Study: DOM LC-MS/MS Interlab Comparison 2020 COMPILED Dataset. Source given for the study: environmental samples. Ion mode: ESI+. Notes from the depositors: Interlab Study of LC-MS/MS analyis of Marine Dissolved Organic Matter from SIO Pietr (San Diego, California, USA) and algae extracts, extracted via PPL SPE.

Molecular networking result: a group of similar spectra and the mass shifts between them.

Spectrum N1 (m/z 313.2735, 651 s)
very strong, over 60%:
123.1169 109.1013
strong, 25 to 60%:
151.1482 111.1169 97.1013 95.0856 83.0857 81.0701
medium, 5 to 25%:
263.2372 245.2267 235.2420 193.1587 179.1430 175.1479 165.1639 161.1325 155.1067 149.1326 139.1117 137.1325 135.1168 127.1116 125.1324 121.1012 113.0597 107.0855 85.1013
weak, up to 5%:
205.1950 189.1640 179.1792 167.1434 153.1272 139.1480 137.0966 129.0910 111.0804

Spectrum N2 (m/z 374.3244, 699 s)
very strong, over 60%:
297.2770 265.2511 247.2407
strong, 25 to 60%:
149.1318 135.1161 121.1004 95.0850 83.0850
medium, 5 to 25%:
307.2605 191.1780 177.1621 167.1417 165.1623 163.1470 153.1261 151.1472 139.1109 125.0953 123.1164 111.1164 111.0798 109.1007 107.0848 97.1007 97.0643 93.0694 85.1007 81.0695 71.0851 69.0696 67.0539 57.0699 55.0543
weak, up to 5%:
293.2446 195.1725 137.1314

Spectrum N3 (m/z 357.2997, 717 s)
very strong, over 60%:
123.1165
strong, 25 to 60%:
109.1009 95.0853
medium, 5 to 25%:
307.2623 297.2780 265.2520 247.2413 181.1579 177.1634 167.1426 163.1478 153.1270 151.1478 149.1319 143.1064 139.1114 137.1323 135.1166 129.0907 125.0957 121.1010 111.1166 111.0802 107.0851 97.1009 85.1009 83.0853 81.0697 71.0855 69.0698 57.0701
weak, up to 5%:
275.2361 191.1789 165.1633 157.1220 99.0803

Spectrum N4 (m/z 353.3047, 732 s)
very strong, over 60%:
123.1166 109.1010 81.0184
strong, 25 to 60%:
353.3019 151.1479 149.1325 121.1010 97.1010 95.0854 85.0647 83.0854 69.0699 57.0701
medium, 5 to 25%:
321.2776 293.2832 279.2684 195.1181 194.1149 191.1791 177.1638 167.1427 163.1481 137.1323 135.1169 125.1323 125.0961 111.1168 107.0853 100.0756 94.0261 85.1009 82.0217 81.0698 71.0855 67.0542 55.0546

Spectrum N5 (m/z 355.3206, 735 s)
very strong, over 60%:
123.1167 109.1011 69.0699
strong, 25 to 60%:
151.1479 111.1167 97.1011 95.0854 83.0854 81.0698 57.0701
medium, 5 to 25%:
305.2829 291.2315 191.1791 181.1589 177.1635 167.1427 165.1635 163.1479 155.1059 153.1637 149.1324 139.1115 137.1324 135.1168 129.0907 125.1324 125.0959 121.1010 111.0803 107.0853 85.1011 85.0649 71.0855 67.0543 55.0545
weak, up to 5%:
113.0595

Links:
N2 - N3: 17.0246 (+H3N)
N3 - N5: 1.9792 (+O -CH2)
N5 - N1: 42.0471 (+C3H6)
N5 - N4: 2.0159 (+H2)

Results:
N2: Likely formula C21H40O4 ([M+NH4]+, ion C21H44NO4+).
N3: Likely formula C21H40O4 ([M+H]+, ion C21H41O4+).
N5: Main product ions: 123.1167 C9H15+, 109.1011 C8H13+, 69.0699 C5H9+. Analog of FA 22:1; mass difference +15.9949, +O. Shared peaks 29, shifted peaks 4. So [M+H]+ of C22H42O3. Likely change: an extra oxygen (hydroxylated or oxidized form). The scaffold is a hypothesis.
N1: Ion formula C19H37O3+; adduct and structure open.
N4: Ion formula C22H41O3+; adduct and structure open.
